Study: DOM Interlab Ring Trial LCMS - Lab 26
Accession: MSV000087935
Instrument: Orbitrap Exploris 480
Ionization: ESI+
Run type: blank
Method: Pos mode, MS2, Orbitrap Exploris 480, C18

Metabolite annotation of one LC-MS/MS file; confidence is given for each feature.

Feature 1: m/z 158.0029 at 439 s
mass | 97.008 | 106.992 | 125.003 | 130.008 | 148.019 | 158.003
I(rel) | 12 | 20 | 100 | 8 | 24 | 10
Not annotated.

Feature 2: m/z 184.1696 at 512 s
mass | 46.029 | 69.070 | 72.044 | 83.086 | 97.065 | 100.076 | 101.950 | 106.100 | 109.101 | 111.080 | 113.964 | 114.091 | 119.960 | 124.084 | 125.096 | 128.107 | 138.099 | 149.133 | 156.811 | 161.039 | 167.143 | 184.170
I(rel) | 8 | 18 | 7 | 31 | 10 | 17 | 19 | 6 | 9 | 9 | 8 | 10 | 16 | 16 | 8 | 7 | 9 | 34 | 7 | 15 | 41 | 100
Ion formula C11H22NO+; adduct and structure open.
Peaks:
  184.170: precursor
  167.143: C11H19O+ (loss of NH3)
  149.133: C11H17+ (loss of H2O + NH3)
  128.107: C7H14NO+ (loss of C4H8)
  125.096: C8H13O+ (loss of C3H9N)
  114.091: C6H12NO+ (loss of C5H10)
  111.080: C7H11O+ (loss of C4H11N)
  109.101: C8H13+ (loss of C3H9NO)
  100.076: C5H10NO+ (loss of C6H12)
  97.065: C6H9O+ (loss of C5H13N)
  83.086: C6H11+
  72.044: C3H6NO+
  69.070: C5H9+
  46.029: CH4NO+
Chance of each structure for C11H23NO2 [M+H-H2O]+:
  3-hydroxyundecanamide, CCCCCCCCC(O)CC(N)=O, p=18%
  something else, p=82%

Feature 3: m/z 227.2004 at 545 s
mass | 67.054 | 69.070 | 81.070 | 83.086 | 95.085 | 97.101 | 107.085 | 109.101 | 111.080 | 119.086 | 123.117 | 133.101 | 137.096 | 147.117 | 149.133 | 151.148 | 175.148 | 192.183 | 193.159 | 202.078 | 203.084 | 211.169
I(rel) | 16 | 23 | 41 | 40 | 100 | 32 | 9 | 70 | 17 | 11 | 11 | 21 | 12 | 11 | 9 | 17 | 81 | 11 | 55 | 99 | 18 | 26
Ion C14H27O2+, likely [M+H]+ of C14H26O2; structure open.
Peaks:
  211.169: C13H23O2+ (loss of CH4)
  193.159: C13H21O+ (loss of CH6O)
  175.148: C13H19+ (loss of CH8O2)
  151.148: C11H19+ (loss of C3H8O2)
  149.133: C11H17+ (loss of C3H10O2)
  147.117: C11H15+ (loss of C3H12O2)
  123.117: C9H15+
  119.086: C9H11+
  111.080: C7H11O+
  109.101: C8H13+
  107.085: C8H11+
  97.101: C7H13+
  95.085: C7H11+
  83.086: C6H11+
  81.070: C6H9+
  69.070: C5H9+
  67.054: C5H7+

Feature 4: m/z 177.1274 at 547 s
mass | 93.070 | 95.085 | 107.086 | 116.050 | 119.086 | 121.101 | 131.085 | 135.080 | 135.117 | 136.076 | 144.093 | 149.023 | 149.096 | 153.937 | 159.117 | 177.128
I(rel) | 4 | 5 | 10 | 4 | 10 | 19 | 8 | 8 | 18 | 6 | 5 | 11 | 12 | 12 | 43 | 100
Ion formula C12H17O+; adduct and structure open.
Peaks:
  177.128: precursor
  159.117: C12H15+ (loss of H2O)
  149.096: C10H13O+ (loss of C2H4)
  144.093: C11H12+•
  135.117: C10H15+ (loss of C2H2O)
  135.080: C9H11O+ (loss of C3H6)
  131.085: C10H11+ (loss of C2H6O)
  121.101: C9H13+ (loss of C3H4O)
  119.086: C9H11+ (loss of C3H6O)
  107.086: C8H11+ (loss of C4H6O)
  95.085: C7H11+ (loss of C5H6O)
  93.070: C7H9+ (loss of C5H8O)

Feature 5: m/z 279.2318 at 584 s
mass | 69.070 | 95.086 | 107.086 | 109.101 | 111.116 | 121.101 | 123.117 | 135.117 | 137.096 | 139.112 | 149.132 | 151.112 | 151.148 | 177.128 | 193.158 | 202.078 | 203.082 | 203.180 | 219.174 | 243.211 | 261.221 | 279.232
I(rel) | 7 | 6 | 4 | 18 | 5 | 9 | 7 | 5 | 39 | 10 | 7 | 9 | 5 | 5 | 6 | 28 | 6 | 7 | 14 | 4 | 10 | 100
Ion formula C18H31O2+; adduct and structure open.
Peaks:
  279.232: precursor
  261.221: C18H29O+ (loss of H2O)
  243.211: C18H27+ (loss of 2 H2O)
  219.174: C15H23O+ (loss of C3H8O)
  203.180: C15H23+ (loss of C3H8O2)
  193.158: C13H21O+ (loss of C5H10O)
  177.128: C12H17O+
  151.148: C11H19+
  151.112: C10H15O+
  149.132: C11H17+
  139.112: C9H15O+
  137.096: C9H13O+
  135.117: C10H15+
  123.117: C9H15+
  121.101: C9H13+
  111.116: C8H15+
  109.101: C8H13+
  107.086: C8H11+
  95.086: C7H11+
  69.070: C5H9+

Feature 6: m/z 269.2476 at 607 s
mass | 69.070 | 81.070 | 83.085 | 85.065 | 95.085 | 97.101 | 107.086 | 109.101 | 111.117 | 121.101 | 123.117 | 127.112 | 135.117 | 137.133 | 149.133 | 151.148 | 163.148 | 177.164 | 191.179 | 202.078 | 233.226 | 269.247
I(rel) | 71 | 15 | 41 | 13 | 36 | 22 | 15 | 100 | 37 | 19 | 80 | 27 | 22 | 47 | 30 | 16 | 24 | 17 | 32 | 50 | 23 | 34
Ion C17H33O2+, likely [M+H]+ of C17H32O2; structure open.
Peaks:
  269.247: precursor
  233.226: C17H29+ (loss of 2 H2O)
  191.179: C14H23+ (loss of C3H10O2)
  151.148: C11H19+
  137.133: C10H17+
  135.117: C10H15+
  127.112: C8H15O+
  123.117: C9H15+
  121.101: C9H13+
  111.117: C8H15+
  109.101: C8H13+
  107.086: C8H11+
  97.101: C7H13+
  95.085: C7H11+
  85.065: C5H9O+
  83.085: C6H11+
  81.070: C6H9+
  69.070: C5H9+
Chance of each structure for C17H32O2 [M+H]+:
  CC(O)CC1C(C)(O)CCC2C(C)(C)CCCC21C, p=16%
  something else, p=84%

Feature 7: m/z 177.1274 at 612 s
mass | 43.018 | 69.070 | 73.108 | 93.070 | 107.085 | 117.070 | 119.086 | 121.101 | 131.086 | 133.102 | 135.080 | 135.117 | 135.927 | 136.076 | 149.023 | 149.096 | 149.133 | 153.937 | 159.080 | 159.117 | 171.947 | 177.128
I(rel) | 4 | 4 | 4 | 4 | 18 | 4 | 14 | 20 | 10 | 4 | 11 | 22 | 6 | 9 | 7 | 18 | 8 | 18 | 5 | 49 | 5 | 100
Ion formula C12H17O+; adduct and structure open.
Peaks:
  177.128: precursor
  159.117: C12H15+ (loss of H2O)
  149.133: C11H17+ (loss of CO)
  149.096: C10H13O+ (loss of C2H4)
  135.117: C10H15+ (loss of C2H2O)
  135.080: C9H11O+ (loss of C3H6)
  133.102: C10H13+ (loss of C2H4O)
  131.086: C10H11+ (loss of C2H6O)
  121.101: C9H13+ (loss of C3H4O)
  119.086: C9H11+ (loss of C3H6O)
  117.070: C9H9+ (loss of C3H8O)
  107.085: C8H11+ (loss of C4H6O)
  93.070: C7H9+ (loss of C5H8O)
  69.070: C5H9+
  43.018: C2H3O+

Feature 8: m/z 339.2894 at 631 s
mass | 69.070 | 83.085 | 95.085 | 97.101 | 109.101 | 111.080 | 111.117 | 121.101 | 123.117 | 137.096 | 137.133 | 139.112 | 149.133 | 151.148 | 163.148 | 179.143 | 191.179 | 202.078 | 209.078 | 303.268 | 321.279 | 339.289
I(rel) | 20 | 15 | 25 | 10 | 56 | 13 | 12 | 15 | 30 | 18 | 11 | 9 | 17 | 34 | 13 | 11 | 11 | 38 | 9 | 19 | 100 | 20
Ion formula C21H39O3+; adduct and structure open.
Peaks:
  339.289: precursor
  321.279: C21H37O2+ (loss of H2O)
  303.268: C21H35O+ (loss of 2 H2O)
  191.179: C14H23+
  179.143: C12H19O+
  163.148: C12H19+
  151.148: C11H19+
  149.133: C11H17+
  139.112: C9H15O+
  137.133: C10H17+
  137.096: C9H13O+
  123.117: C9H15+
  121.101: C9H13+
  111.117: C8H15+
  111.080: C7H11O+
  109.101: C8H13+
  97.101: C7H13+
  95.085: C7H11+
  83.085: C6H11+
  69.070: C5H9+

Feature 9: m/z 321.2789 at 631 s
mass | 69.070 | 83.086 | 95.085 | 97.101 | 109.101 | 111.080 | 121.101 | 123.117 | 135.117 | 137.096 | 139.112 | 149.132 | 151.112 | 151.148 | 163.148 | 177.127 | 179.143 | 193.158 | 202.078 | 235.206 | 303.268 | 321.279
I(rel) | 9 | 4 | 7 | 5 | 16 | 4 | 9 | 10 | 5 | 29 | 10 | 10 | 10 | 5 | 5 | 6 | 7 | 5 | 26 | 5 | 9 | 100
Ion formula C21H37O2+; adduct and structure open. May be an in-source fragment of 8.
Peaks:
  321.279: precursor
  303.268: C21H35O+ (loss of H2O)
  235.206: C16H27O+ (loss of C5H10O)
  193.158: C13H21O+
  179.143: C12H19O+
  177.127: C12H17O+
  163.148: C12H19+
  151.148: C11H19+
  151.112: C10H15O+
  149.132: C11H17+
  139.112: C9H15O+
  137.096: C9H13O+
  135.117: C10H15+
  123.117: C9H15+
  121.101: C9H13+
  111.080: C7H11O+
  109.101: C8H13+
  97.101: C7H13+
  95.085: C7H11+
  83.086: C6H11+
  69.070: C5H9+

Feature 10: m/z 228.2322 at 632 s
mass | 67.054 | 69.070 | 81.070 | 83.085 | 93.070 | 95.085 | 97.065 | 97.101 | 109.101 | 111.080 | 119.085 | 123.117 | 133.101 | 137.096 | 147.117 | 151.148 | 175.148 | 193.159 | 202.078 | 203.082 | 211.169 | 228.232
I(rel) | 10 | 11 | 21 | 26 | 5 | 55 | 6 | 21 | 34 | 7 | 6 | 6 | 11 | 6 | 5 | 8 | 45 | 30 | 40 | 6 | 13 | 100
Ion formula C14H30NO+; adduct and structure open.
Peaks:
  228.232: precursor
  151.148: C11H19+ (loss of C3H11NO)
  123.117: C9H15+
  111.080: C7H11O+
  109.101: C8H13+
  97.101: C7H13+
  97.065: C6H9O+
  95.085: C7H11+
  93.070: C7H9+
  83.085: C6H11+
  81.070: C6H9+
  69.070: C5H9+
  67.054: C5H7+

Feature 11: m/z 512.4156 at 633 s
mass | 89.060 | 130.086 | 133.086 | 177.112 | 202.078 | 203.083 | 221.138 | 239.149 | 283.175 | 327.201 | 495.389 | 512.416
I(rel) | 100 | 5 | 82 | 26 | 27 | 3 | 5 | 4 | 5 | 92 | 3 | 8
Ion C26H58NO8+, likely [M+NH4]+ of C26H54O8; structure open. Likely class: Organooxygen compounds.
Peaks:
  512.416: precursor
  327.201: C14H31O8+
  283.175: C12H27O7+
  239.149: C10H23O6+
  221.138: C10H21O5+
  177.112: C8H17O4+
  133.086: C6H13O3+
  89.060: C4H9O2+
Chance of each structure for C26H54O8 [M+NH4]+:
  Dodecylheptaglycol, CCCCCCCCCCCCOCCOCCOCCOCCOCCOCCOCCO, p=30%
  CCCCCCCCCCC(C)OCCOCCOCCOCCOCCOCCOCCO (in silico), p=5%
  something else, p=65%

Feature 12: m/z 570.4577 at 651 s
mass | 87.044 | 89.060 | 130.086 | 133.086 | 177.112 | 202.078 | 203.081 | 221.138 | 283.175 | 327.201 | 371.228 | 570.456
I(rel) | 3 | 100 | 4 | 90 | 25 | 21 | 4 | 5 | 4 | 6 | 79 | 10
Ion C29H64NO9+, likely [M+NH4]+ of C29H60O9; structure open. Likely class: Organooxygen compounds.
Peaks:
  570.456: precursor
  371.228: C16H35O9+
  327.201: C14H31O8+
  221.138: C10H21O5+
  177.112: C8H17O4+
  133.086: C6H13O3+
  89.060: C4H9O2+
Chance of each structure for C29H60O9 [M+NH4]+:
  CCCCCCCCCCCC(C)OCCOCCOCCOCCOCCOCCOCCOCCO, p=26%
  CCCCCCCCCCCCCOCCOCCOCCOCCOCCOCCOCCOCCO, p=14%
  CCCCCCCCCCC(CC)OCCOCCOCCOCCOCCOCCOCCOCCO (in silico), p=4%
  CCCCCCC(CCCCCC)OCCOCCOCCOCCOCCOCCOCCOCCO (in silico), p=3%
  something else, p=53%

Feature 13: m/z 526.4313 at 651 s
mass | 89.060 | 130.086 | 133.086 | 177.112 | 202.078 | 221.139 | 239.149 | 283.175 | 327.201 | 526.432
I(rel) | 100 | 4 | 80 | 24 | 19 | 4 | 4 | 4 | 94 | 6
Ion C27H60NO8+, likely [M+NH4]+ of C27H56O8; structure open. Likely class: Organooxygen compounds.
Peaks:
  526.432: precursor
  327.201: C14H31O8+
  239.149: C10H23O6+
Chance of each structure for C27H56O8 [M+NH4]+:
  CCCCCCCCCCCCCOCCOCCOCCOCCOCCOCCOCCO, p=19%
  CCCCCCCCCCCC(C)OCCOCCOCCOCCOCCOCCOCCO (in silico), p=10%
  something else, p=71%

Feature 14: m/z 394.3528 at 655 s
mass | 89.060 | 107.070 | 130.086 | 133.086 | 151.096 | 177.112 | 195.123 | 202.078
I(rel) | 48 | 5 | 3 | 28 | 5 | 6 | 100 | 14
Ion C21H48NO5+, likely [M+NH4]+ of C21H44O5; structure open. Likely class: Organooxygen compounds.
Peaks:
  195.123: C8H19O5+
  151.096: C6H15O4+
  107.070: C4H11O3+
Chance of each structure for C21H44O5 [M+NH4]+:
  2-[2-[2-(2-tridecoxyethoxy)ethoxy]ethoxy]ethanol, CCCCCCCCCCCCCOCCOCCOCCOCCO, p=18%
  CCCCCCCCCCCC(C)OCCOCCOCCOCCO (in silico), p=3%
  something else, p=79%

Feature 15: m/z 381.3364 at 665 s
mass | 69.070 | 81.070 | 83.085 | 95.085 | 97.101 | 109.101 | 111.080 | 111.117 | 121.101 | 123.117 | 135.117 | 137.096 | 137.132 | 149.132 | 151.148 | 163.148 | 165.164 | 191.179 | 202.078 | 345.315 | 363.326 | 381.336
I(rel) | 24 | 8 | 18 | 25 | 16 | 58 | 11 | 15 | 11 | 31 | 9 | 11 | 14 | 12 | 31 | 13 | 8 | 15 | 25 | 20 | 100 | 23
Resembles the [M+H]+ spectrum of FA 22:1 (m/z 339.3258); the precursor differs by +C2H2O. Formula C24H44O3, [M+H]+. The link is tentative.
Peaks:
  381.336: precursor
  363.326: C24H43O2+ (loss of H2O)
  345.315: C24H41O+ (loss of 2 H2O)
  191.179: C14H23+
  165.164: C12H21+
  163.148: C12H19+
  151.148: C11H19+
  149.132: C11H17+
  137.132: C10H17+
  137.096: C9H13O+
  135.117: C10H15+
  123.117: C9H15+
  121.101: C9H13+
  111.117: C8H15+
  111.080: C7H11O+
  109.101: C8H13+
  97.101: C7H13+
  95.085: C7H11+
  83.085: C6H11+
  81.070: C6H9+
  69.070: C5H9+

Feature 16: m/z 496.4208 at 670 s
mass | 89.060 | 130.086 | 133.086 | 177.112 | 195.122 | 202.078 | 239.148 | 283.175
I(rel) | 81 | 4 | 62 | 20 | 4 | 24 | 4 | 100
Ion C26H58NO7+, likely [M+NH4]+ of C26H54O7; structure open.
Peaks:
  283.175: C12H27O7+
  195.122: C8H19O5+
Chance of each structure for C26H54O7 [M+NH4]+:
  3,6,9,12,15,18-Hexaoxadotriacontan-1-ol, CCCCCCCCCCCCCCOCCOCCOCCOCCOCCOCCO, p=30%
  CCCCCCCCCCCCC(C)OCCOCCOCCOCCOCCOCCO (in silico), p=7%
  something else, p=63%

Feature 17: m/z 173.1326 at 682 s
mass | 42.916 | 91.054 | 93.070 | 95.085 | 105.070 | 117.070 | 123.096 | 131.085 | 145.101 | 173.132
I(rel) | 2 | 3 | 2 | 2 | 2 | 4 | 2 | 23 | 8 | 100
Ion formula C13H17+; adduct and structure open.
Peaks:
  173.132: precursor
  145.101: C11H13+ (loss of C2H4)
  131.085: C10H11+ (loss of C3H6)
  117.070: C9H9+ (loss of C4H8)
  105.070: C8H9+ (loss of C5H8)
  95.085: C7H11+ (loss of C6H6)
  93.070: C7H9+ (loss of C6H8)
  91.054: C7H7+ (loss of C6H10)

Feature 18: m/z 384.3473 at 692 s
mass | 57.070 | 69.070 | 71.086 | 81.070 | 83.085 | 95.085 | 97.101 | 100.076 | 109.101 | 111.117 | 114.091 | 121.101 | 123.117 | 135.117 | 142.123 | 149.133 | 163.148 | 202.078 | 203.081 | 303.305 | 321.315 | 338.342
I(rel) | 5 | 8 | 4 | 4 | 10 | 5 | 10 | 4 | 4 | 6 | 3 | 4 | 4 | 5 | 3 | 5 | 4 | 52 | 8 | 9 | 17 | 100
Ion C23H46NO3+, likely [M+H]+ of C23H45NO3; structure open.
Peaks:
  338.342: C22H44NO+ (loss of CH2O2)
  321.315: C22H41O+ (loss of CH5NO2)
  303.305: C22H39+ (loss of CH7NO3)
  149.133: C11H17+
  135.117: C10H15+
  123.117: C9H15+
  121.101: C9H13+
  111.117: C8H15+
  109.101: C8H13+
  100.076: C5H10NO+
  97.101: C7H13+
  95.085: C7H11+
  83.085: C6H11+
  71.086: C5H11+
  69.070: C5H9+
  57.070: C4H9+

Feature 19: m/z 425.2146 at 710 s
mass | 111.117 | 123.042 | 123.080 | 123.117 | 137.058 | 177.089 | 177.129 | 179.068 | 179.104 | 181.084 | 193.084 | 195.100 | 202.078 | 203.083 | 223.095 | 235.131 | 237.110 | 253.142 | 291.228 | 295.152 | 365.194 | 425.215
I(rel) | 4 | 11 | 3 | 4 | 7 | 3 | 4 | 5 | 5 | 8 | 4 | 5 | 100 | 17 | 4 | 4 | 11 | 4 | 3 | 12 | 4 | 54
Ion C20H34NaO8+, likely [M+Na]+ of C20H34O8; structure open.
Peaks:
  425.215: precursor
  365.194: C18H30NaO6+ (loss of C2H4O2)
  295.152: C14H24NaO5+
  253.142: C12H22NaO4+
  237.110: C11H18NaO4+
  223.095: C10H16NaO4+
  195.100: C9H16NaO3+
  181.084: C8H14NaO3+
  179.104: C9H16NaO2+
  179.068: C8H12NaO3+
  137.058: C6H10NaO2+
  123.042: C5H8NaO2+

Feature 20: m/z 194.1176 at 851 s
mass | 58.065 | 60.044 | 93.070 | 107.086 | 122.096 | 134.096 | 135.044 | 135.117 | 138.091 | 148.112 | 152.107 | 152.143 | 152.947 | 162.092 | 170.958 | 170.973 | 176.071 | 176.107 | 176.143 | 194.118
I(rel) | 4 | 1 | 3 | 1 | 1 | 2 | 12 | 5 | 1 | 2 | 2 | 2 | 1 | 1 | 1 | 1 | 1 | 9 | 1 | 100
Ion C11H16NO2+, likely [M+H]+ of C11H15NO2; structure open.
Peaks:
  194.118: precursor
  176.107: C11H14NO+ (loss of H2O)
  162.092: C10H12NO+ (loss of CH4O)
  152.107: C9H14NO+ (loss of C2H2O)
  148.112: C10H14N+ (loss of CH2O2)
  138.091: C8H12NO+ (loss of C3H4O)
  135.117: C10H15+ (loss of CHNO2)
  135.044: C8H7O2+ (loss of C3H9N)
  134.096: C9H12N+ (loss of C2H4O2)
  122.096: C8H12N+ (loss of C3H4O2)
  107.086: C8H11+ (loss of C3H5NO2)
  93.070: C7H9+
  60.044: C2H6NO+
  58.065: C3H8N+
Chance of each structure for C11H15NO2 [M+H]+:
  Methedrone, CNC(C)C(=O)c1ccc(OC)cc1, p=13%
  something else, p=87%
